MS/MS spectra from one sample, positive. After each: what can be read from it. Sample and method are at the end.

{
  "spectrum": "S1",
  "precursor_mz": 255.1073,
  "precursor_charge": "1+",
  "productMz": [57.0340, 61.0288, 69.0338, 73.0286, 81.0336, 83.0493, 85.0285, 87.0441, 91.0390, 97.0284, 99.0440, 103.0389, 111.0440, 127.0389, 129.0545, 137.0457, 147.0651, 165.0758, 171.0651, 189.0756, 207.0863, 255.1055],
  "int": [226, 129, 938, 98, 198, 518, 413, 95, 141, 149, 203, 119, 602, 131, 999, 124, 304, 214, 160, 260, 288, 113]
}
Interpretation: Likely formula C9H18O8 ([M+H]+, ion C9H19O8+). Retention 0.4 min.
Peaks:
- 255.1055 C9H19O8+ (precursor)
- 207.0863 C8H15O6+
- 189.0756 C8H13O5+
- 171.0651 C8H11O4+
- 165.0758 C6H13O5+
- 147.0651 C6H11O4+
- 129.0545 C6H9O3+
- 127.0389 C6H7O3+
- 111.0440 C6H7O2+
- 103.0389 C4H7O3+
- 99.0440 C5H7O2+
- 97.0284 C5H5O2+
- 91.0390 C3H7O3+
- 87.0441 C4H7O2+
- 85.0285 C4H5O2+
- 83.0493 C5H7O+
- 81.0336 C5H5O+
- 73.0286 C3H5O2+
- 69.0338 C4H5O+
- 61.0288 C2H5O2+
- 57.0340 C3H5O+
Possible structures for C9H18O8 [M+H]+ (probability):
- 0.10 O=C(CCO)OCC(O)C(O)C(O)C(O)CO (in silico)
- 0.07 CC(O)C(=O)OCC(O)C(O)C(O)C(O)CO
- 0.04 CC(OCC(O)C(O)C(O)C(O)CO)C(=O)O
- 0.03 OCC(O)C(O)C1OC(CO)C(O)C(O)C1O
- 0.76 other

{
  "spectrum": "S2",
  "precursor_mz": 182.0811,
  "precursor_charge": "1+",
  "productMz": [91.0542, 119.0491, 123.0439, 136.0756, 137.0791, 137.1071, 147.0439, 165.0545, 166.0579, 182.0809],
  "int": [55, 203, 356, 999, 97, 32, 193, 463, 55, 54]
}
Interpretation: Putatively Tyrosine (C9H11NO3, [M+H]+): NC(Cc1ccc(O)cc1)C(=O)O. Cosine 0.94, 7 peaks. Retention 0.4 min.
Peaks:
- 182.0809 C9H12NO3+ (precursor)
- 165.0545 C9H9O3+
- 147.0439 C9H7O2+
- 136.0756 C8H10NO+
- 123.0439 C7H7O2+
- 119.0491 C8H7O+
- 91.0542 C7H7+

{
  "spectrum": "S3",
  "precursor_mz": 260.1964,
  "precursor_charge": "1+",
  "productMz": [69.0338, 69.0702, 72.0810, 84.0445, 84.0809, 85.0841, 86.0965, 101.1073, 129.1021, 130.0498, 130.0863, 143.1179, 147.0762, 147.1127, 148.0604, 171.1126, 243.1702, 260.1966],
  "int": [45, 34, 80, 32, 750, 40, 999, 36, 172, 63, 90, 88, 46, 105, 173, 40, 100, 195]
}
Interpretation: Likely formula C12H25N3O3 ([M+H]+, ion C12H26N3O3+). Retention 0.4 min.
Peaks:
- 260.1966 C12H26N3O3+ (precursor)
- 243.1702 C12H23N2O3+
- 171.1126 C8H15N2O2+
- 147.1127 C6H15N2O2+
- 147.0762 C5H11N2O3+
- 143.1179 C7H15N2O+
- 130.0863 C6H12NO2+
- 130.0498 C5H8NO3+
- 129.1021 C6H13N2O+
- 86.0965 C5H12N+
- 84.0809 C5H10N+
- 72.0810 C4H10N+
- 69.0338 C4H5O+
Possible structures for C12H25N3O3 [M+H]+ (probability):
- 0.17 isoleucyl-lysine, CCC(C)C(N)C(=O)NC(CCCCN)C(=O)O
- 0.10 leucyllysine, CC(C)CC(N)C(=O)NC(CCCCN)C(=O)O
- 0.04 H-Lys-Leu-OH, CC(C)CC(NC(=O)C(N)CCCCN)C(=O)O
- 0.04 Lysyl-Isoleucine, CCC(C)C(NC(=O)C(N)CCCCN)C(=O)O
- 0.65 other

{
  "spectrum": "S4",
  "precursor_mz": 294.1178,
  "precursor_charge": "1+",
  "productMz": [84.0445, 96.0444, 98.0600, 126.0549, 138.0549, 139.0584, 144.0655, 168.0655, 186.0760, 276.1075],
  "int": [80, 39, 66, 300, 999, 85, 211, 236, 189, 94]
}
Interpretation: Putatively N-Acetylmuramic Acid (C11H19NO8, [M+H]+): C(C)(OC1C(O)C(CO)OC(O)C1N=C(C)O)C(=O)O. Retention 0.4 min.
Peaks:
- 276.1075 C11H18NO7+
- 186.0760 C8H12NO4+
- 168.0655 C8H10NO3+
- 144.0655 C6H10NO3+
- 138.0549 C7H8NO2+
- 126.0549 C6H8NO2+
- 98.0600 C5H8NO+
- 96.0444 C5H6NO+
- 84.0445 C4H6NO+

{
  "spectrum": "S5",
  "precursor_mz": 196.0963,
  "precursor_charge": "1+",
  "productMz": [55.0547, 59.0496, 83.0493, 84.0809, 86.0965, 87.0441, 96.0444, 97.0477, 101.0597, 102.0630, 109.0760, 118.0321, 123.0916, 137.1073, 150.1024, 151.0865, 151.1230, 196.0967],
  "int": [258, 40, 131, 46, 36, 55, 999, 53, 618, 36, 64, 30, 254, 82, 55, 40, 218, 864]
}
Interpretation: Ion formula C10H14NO3+; adduct and structure open. Retention 0.4 min.
Peaks:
- 196.0967 C10H14NO3+ (precursor)
- 101.0597 C5H9O2+
- 96.0444 C5H6NO+
- 87.0441 C4H7O2+
- 84.0809 C5H10N+
- 83.0493 C5H7O+
- 55.0547 C4H7+
Possible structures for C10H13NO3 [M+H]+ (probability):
- 0.14 5-(4-oxo-1-pyridinyl)pentanoic acid, O=C(O)CCCCn1ccc(=O)cc1
- 0.03 O=C([O-])CCCC[n+]1cccc(O)c1 (in silico)
- 0.83 other

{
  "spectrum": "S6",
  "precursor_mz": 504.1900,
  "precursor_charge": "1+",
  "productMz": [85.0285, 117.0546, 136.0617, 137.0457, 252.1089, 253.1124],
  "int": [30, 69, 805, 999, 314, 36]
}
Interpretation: No confident match or formula. Retention 0.4 min.

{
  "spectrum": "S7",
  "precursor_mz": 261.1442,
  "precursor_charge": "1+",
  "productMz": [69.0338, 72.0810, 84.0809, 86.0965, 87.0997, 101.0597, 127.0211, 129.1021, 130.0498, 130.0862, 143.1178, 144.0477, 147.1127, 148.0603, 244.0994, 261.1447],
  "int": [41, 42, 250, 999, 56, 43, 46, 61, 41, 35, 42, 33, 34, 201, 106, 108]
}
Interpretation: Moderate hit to Leu-Glu, CC(C)CC(N)C(=O)NC(CCC(=O)O)C(=O)O; C11H20N2O5 as [M+H]+. The formula is firmer than the structure. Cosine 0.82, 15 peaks. Retention 0.4 min.
Peaks:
- 261.1447 C11H21N2O5+ (precursor)
- 148.0603 C5H10NO4+
- 147.1127 C6H15N2O2+
- 143.1178 C7H15N2O+
- 130.0862 C6H12NO2+
- 130.0498 C5H8NO3+
- 129.1021 C6H13N2O+
- 86.0965 C5H12N+
- 84.0809 C5H10N+
- 72.0810 C4H10N+

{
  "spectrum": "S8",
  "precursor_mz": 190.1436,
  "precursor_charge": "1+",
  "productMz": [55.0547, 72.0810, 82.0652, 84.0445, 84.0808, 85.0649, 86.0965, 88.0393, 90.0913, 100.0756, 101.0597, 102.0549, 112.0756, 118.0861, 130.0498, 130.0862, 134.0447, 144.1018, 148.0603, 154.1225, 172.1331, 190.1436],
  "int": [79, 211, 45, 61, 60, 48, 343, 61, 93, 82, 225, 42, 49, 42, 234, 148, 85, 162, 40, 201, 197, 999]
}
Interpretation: Likely formula C9H19NO3 ([M+H]+, ion C9H20NO3+). Retention 0.4 min.
Peaks:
- 190.1436 C9H20NO3+ (precursor)
- 172.1331 C9H18NO2+
- 154.1225 C9H16NO+
- 144.1018 C7H14NO2+
- 130.0862 C6H12NO2+
- 118.0861 C5H12NO2+
- 112.0756 C6H10NO+
- 102.0549 C4H8NO2+
- 101.0597 C5H9O2+
- 100.0756 C5H10NO+
- 90.0913 C4H12NO+
- 88.0393 C3H6NO2+
- 86.0965 C5H12N+
- 85.0649 C5H9O+
- 84.0808 C5H10N+
- 84.0445 C4H6NO+
- 82.0652 C5H8N+
- 72.0810 C4H10N+
- 55.0547 C4H7+
Possible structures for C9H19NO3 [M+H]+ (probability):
- 0.08 CC(O)C(C)NCCCCC(=O)O (in silico)
- 0.07 5-(4-hydroxybutylamino)pentanoic acid, O=C(O)CCCCNCCCCO
- 0.85 other

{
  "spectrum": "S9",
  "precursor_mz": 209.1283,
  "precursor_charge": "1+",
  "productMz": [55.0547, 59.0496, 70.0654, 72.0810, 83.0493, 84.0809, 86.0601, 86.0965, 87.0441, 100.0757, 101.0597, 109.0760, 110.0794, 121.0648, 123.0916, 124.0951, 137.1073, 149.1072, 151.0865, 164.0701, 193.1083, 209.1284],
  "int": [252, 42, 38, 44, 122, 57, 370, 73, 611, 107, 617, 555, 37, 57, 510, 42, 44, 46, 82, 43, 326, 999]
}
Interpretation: Ion formula C11H17N2O2+; adduct and structure open. Retention 0.4 min.
Peaks:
- 209.1284 C11H17N2O2+ (precursor)
- 164.0701 C9H10NO2+
- 151.0865 C8H11N2O+
- 149.1072 C9H13N2+
- 137.1073 C8H13N2+
- 123.0916 C7H11N2+
- 121.0648 C8H9O+
- 109.0760 C6H9N2+
- 101.0597 C5H9O2+
- 100.0757 C5H10NO+
- 87.0441 C4H7O2+
- 86.0965 C5H12N+
- 86.0601 C4H8NO+
- 84.0809 C5H10N+
- 83.0493 C5H7O+
- 72.0810 C4H10N+
- 70.0654 C4H8N+
- 59.0496 C3H7O+
- 55.0547 C4H7+

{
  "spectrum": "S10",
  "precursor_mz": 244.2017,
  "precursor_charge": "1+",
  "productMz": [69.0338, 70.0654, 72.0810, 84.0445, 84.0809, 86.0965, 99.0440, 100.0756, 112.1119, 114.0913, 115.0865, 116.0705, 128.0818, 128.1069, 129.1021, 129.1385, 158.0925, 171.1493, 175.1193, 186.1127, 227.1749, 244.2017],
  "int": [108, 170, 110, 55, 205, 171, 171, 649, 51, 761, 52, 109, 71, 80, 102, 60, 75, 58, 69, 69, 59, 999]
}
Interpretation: Ion formula C12H26N3O2+; adduct and structure open. Retention 0.4 min.
Peaks:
- 244.2017 C12H26N3O2+ (precursor)
- 227.1749 C12H23N2O2+
- 171.1493 C9H19N2O+
- 158.0925 C6H12N3O2+
- 129.1385 C7H17N2+
- 129.1021 C6H13N2O+
- 128.1069 C7H14NO+
- 128.0818 C5H10N3O+
- 116.0705 C5H10NO2+
- 115.0865 C5H11N2O+
- 114.0913 C6H12NO+
- 112.1119 C7H14N+
- 100.0756 C5H10NO+
- 99.0440 C5H7O2+
- 86.0965 C5H12N+
- 84.0809 C5H10N+
- 84.0445 C4H6NO+
- 72.0810 C4H10N+
- 70.0654 C4H8N+
- 69.0338 C4H5O+

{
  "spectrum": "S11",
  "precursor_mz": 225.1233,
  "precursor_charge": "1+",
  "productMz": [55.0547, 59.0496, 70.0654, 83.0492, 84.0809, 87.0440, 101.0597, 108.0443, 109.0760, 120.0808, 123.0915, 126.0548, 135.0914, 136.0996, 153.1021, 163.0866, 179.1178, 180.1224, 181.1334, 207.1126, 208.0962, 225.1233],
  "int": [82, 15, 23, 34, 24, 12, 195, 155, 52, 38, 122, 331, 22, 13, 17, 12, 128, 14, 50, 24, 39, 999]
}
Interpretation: Likely formula C11H16N2O3 ([M+H]+, ion C11H17N2O3+). Retention 0.4 min.
Peaks:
- 225.1233 C11H17N2O3+ (precursor)
- 208.0962 C11H14NO3+
- 207.1126 C11H15N2O2+
- 181.1334 C10H17N2O+
- 179.1178 C10H15N2O+
- 153.1021 C8H13N2O+
- 135.0914 C8H11N2+
- 126.0548 C6H8NO2+
- 123.0915 C7H11N2+
- 120.0808 C8H10N+
- 109.0760 C6H9N2+
- 108.0443 C6H6NO+
- 101.0597 C5H9O2+
- 84.0809 C5H10N+
- 83.0492 C5H7O+
- 70.0654 C4H8N+
- 59.0496 C3H7O+
- 55.0547 C4H7+

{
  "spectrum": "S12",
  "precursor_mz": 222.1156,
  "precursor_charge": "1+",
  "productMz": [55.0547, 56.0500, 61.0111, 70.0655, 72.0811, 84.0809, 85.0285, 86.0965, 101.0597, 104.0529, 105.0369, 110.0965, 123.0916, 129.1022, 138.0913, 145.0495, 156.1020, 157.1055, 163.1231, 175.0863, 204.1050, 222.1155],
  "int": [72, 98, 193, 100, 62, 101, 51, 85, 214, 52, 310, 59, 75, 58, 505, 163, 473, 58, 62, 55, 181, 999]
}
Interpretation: Likely formula C9H19NO3S ([M+H]+, ion C9H20NO3S+). Retention 0.5 min.
Peaks:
- 222.1155 C9H20NO3S+ (precursor)
- 204.1050 C9H18NO2S+
- 156.1020 C8H14NO2+
- 138.0913 C8H12NO+
- 110.0965 C7H12N+
- 105.0369 C4H9OS+
- 104.0529 C4H10NS+
- 101.0597 C5H9O2+
- 86.0965 C5H12N+
- 85.0285 C4H5O2+
- 84.0809 C5H10N+
- 72.0811 C4H10N+
- 70.0655 C4H8N+
- 61.0111 C2H5S+
- 56.0500 C3H6N+
- 55.0547 C4H7+

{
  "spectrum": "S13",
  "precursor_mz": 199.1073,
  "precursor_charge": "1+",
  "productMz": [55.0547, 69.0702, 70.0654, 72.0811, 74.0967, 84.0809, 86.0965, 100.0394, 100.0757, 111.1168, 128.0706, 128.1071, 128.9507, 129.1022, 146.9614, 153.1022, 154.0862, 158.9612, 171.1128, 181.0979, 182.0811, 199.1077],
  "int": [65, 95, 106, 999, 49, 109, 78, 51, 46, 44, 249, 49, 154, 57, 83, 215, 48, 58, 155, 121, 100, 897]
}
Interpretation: Ion formula C9H15N2O3+; adduct and structure open. Likely class: Carboxylic acids and derivatives. Retention 0.5 min.
Peaks:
- 199.1077 C9H15N2O3+ (precursor)
- 182.0811 C9H12NO3+
- 181.0979 C9H13N2O2+
- 171.1128 C8H15N2O2+
- 154.0862 C8H12NO2+
- 153.1022 C8H13N2O+
- 129.1022 C6H13N2O+
- 128.1071 C7H14NO+
- 128.0706 C6H10NO2+
- 111.1168 C8H15+
- 100.0757 C5H10NO+
- 100.0394 C4H6NO2+
- 86.0965 C5H12N+
- 84.0809 C5H10N+
- 74.0967 C4H12N+
- 72.0811 C4H10N+
- 70.0654 C4H8N+
- 69.0702 C5H9+
- 55.0547 C4H7+

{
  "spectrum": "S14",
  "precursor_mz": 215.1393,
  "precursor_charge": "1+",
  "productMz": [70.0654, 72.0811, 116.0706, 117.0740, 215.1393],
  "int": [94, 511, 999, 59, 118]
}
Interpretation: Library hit: Valylproline; C10H18N2O3; [M+H]+; CC(C)C(N)C(=O)N1CCCC1C(=O)O. Stereochemistry is not determined. Belongs to Organic acids and derivatives / Carboxylic acids and derivatives. Retention 0.5 min.
Peaks:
- 215.1393 C10H19N2O3+ (precursor)
- 116.0706 C5H10NO2+ (piece *N1CCCC1C(=O)O)
- 72.0811 C4H10N+ valine immonium
- 70.0654 C4H8N+ pyrrolinium (proline/pyrrolidine immonium)

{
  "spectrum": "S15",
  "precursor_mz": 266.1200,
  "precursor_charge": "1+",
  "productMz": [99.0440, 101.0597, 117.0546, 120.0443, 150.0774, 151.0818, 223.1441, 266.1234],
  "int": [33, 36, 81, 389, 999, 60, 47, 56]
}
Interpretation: Unknown. Retention 0.6 min.

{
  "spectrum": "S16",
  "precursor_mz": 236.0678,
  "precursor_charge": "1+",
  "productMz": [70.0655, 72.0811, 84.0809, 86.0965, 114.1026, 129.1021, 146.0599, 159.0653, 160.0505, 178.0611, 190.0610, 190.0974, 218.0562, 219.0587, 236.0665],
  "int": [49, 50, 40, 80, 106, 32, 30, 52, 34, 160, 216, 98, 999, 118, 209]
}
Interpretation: Likely formula C10H9N3O4 ([M+H]+, ion C10H10N3O4+). Retention 0.6 min.
Peaks:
- 236.0665 C10H10N3O4+ (precursor)
- 218.0562 C10H8N3O3+
- 190.0610 C9H8N3O2+
- 178.0611 C8H8N3O2+

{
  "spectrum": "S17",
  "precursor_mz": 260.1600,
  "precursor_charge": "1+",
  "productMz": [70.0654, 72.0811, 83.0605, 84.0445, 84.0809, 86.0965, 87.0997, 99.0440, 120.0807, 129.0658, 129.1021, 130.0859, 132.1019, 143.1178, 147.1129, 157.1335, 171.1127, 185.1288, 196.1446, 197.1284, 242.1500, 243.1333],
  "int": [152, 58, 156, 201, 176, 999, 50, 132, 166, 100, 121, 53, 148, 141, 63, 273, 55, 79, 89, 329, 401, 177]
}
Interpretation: Likely formula C11H21N3O4 ([M+H]+, ion C11H22N3O4+). Retention 0.6 min.
Peaks:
- 243.1333 C11H19N2O4+
- 242.1500 C11H20N3O3+
- 197.1284 C10H17N2O2+
- 196.1446 C10H18N3O+
- 185.1288 C9H17N2O2+
- 171.1127 C8H15N2O2+
- 157.1335 C8H17N2O+
- 147.1129 C6H15N2O2+
- 143.1178 C7H15N2O+
- 132.1019 C6H14NO2+
- 130.0859 C6H12NO2+
- 129.1021 C6H13N2O+
- 129.0658 C5H9N2O2+
- 120.0807 C8H10N+
- 99.0440 C5H7O2+
- 86.0965 C5H12N+
- 84.0809 C5H10N+
- 84.0445 C4H6NO+
- 83.0605 C4H7N2+
- 72.0811 C4H10N+
- 70.0654 C4H8N+

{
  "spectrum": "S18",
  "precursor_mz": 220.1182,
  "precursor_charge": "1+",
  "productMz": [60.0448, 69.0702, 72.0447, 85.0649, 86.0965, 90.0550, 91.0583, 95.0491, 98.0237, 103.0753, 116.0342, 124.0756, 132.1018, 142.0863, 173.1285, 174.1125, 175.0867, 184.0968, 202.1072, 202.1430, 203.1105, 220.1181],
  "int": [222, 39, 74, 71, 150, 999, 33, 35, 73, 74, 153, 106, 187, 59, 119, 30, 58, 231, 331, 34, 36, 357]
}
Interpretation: Level 3: C9H17NO5 | [M+H]+ | pantothenic acid or isomer | CC(C)(CO)C(O)C(=O)NCCC(=O)O. Retention 0.6 min.
Peaks:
- 220.1181 C9H18NO5+ (precursor)
- 202.1072 C9H16NO4+
- 184.0968 C9H14NO3+
- 174.1125 C8H16NO3+
- 142.0863 C7H12NO2+
- 124.0756 C7H10NO+
- 116.0342 C4H6NO3+
- 103.0753 C5H11O2+
- 98.0237 C4H4NO2+
- 95.0491 C6H7O+
- 90.0550 C3H8NO2+
- 86.0965 C5H12N+
- 85.0649 C5H9O+
- 72.0447 C3H6NO+
- 69.0702 C5H9+

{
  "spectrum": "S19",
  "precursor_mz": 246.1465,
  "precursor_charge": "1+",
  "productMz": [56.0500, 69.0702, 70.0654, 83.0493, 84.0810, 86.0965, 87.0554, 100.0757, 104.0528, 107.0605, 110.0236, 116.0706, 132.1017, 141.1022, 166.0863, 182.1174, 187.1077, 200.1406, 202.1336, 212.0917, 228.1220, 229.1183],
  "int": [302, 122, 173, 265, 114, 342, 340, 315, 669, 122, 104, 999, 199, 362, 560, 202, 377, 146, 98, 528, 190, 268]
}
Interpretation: Likely formula C10H19N3O4 ([M+H]+, ion C10H20N3O4+). Likely class: Carboxylic acids and derivatives. Retention 0.6 min.
Peaks:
- 229.1183 C10H17N2O4+
- 187.1077 C8H15N2O3+
- 166.0863 C9H12NO2+
- 141.1022 C7H13N2O+
- 132.1017 C6H14NO2+
- 116.0706 C5H10NO2+
- 110.0236 C5H4NO2+
- 107.0605 C6H7N2+
- 100.0757 C5H10NO+
- 87.0554 C3H7N2O+
- 86.0965 C5H12N+
- 84.0810 C5H10N+
- 83.0493 C5H7O+
- 70.0654 C4H8N+
- 69.0702 C5H9+
- 56.0500 C3H6N+
Possible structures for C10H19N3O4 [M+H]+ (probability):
- 0.07 Asparaginyl-Isoleucine, CCC(C)C(NC(=O)C(N)CC(N)=O)C(=O)O
- 0.05 Asn-Leu, CC(C)CC(NC(=O)C(N)CC(N)=O)C(=O)O
- 0.88 other

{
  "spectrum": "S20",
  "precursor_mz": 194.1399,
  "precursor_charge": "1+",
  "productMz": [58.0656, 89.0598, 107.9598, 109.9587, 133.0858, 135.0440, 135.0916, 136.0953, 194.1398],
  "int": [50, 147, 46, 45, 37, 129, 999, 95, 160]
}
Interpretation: Likely formula C9H15N5 ([M+H]+, ion C9H16N5+). Retention 0.6 min.
Peaks:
- 194.1398 C9H16N5+ (precursor)
- 135.0916 C8H11N2+
- 58.0656 C3H8N+

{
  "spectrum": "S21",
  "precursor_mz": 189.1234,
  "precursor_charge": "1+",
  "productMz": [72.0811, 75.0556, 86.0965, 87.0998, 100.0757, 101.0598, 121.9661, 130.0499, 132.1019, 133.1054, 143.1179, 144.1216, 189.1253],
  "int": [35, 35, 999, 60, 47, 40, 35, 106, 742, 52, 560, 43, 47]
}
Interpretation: Likely formula C8H16N2O3 ([M+H]+, ion C8H17N2O3+). Likely class: Carboxylic acids and derivatives. Retention 0.7 min.
Peaks:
- 189.1253 C8H17N2O3+ (precursor)
- 143.1179 C7H15N2O+
- 132.1019 C6H14NO2+
- 130.0499 C5H8NO3+
- 100.0757 C5H10NO+
- 86.0965 C5H12N+
Possible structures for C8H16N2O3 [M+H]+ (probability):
- 0.15 Gly-Ile, CCC(C)C(NC(=O)CN)C(=O)O
- 0.12 Gly-Leu, CC(C)CC(NC(=O)CN)C(=O)O
- 0.73 other

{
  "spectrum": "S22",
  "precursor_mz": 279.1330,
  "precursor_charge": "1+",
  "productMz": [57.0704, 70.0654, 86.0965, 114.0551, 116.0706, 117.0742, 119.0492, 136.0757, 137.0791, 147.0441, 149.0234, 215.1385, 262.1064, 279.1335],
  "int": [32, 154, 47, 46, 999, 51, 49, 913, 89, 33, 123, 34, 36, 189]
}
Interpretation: tyrosyl-proline, C14H18N2O4, [M+H]+, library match (level 2). SMILES NC(Cc1ccc(O)cc1)C(=O)N1CCCC1C(=O)O Regioisomers cannot be ruled out by MS2. Retention 0.7 min.
Peaks:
- 279.1335 C14H19N2O4+ (precursor)
- 262.1064 C14H16NO4+
- 149.0234 C8H5O3+
- 147.0441 C9H7O2+
- 136.0757 C8H10NO+ tyrosine immonium
- 119.0492 C8H7O+
- 116.0706 C5H10NO2+ (piece *N1CCCC1C(=O)O)
- 114.0551 C5H8NO2+ (piece *N1CCCC1C(=O)O)
- 86.0965 C5H12N+
- 70.0654 C4H8N+ pyrrolinium (proline/pyrrolidine immonium)

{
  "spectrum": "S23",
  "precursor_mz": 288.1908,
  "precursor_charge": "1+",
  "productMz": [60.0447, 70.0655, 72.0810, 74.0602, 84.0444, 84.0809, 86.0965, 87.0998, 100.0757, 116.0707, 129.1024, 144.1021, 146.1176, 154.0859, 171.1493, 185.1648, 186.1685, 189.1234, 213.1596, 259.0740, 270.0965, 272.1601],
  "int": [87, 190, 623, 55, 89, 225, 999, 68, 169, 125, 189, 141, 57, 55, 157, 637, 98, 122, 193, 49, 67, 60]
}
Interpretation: Likely formula C13H25N3O4 ([M+H]+, ion C13H26N3O4+). Likely class: Polypeptides. Retention 0.7 min.
Peaks:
- 272.1601 C12H22N3O4+
- 213.1596 C11H21N2O2+
- 189.1234 C8H17N2O3+
- 185.1648 C10H21N2O+
- 171.1493 C9H19N2O+
- 154.0859 C8H12NO2+
- 146.1176 C7H16NO2+
- 144.1021 C7H14NO2+
- 129.1024 C6H13N2O+
- 116.0707 C5H10NO2+
- 100.0757 C5H10NO+
- 86.0965 C5H12N+
- 84.0809 C5H10N+
- 84.0444 C4H6NO+
- 74.0602 C3H8NO+
- 72.0810 C4H10N+
- 70.0655 C4H8N+
- 60.0447 C2H6NO+
Possible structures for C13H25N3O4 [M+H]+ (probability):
- 0.43 Ile-Val-Gly, CCC(C)C(N)C(=O)NC(C(=O)NCC(=O)O)C(C)C
- 0.04 Val-Ile-Gly, CCC(C)C(NC(=O)C(N)C(C)C)C(=O)NCC(=O)O
- 0.53 other

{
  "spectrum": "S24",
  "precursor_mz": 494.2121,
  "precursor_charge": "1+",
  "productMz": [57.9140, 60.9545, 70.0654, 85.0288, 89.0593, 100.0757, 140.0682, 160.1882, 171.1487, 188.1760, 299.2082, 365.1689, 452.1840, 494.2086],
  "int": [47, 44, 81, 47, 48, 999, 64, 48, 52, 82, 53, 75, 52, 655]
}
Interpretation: Unassigned. Retention 0.8 min.

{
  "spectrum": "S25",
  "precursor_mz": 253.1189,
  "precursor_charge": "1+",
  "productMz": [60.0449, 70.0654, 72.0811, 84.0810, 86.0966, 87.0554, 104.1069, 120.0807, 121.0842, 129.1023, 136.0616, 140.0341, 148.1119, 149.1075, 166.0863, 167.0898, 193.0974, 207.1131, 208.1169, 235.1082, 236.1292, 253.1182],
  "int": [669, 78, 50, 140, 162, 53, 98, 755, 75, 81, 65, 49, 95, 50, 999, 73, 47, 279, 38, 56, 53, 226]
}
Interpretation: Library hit: Ser-phe; C12H16N2O4; [M+H]+; NC(CO)C(=O)NC(Cc1ccccc1)C(=O)O. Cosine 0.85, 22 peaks. Retention 0.9 min.
Peaks:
- 253.1182 C12H17N2O4+ (precursor)
- 235.1082 C12H15N2O3+
- 207.1131 C11H15N2O2+
- 166.0863 C9H12NO2+ (piece *NC(Cc1ccccc1)C(=O)O)
- 129.1023 C6H13N2O+
- 120.0807 C8H10N+ phenylalanine immonium
- 87.0554 C3H7N2O+
- 86.0966 C5H12N+
- 84.0810 C5H10N+
- 72.0811 C4H10N+
- 70.0654 C4H8N+
- 60.0449 C2H6NO+

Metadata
Sample origin: Rattus norvegicus
MS platform: Q Exactive
Material: feces
Project: ONR RatStudy
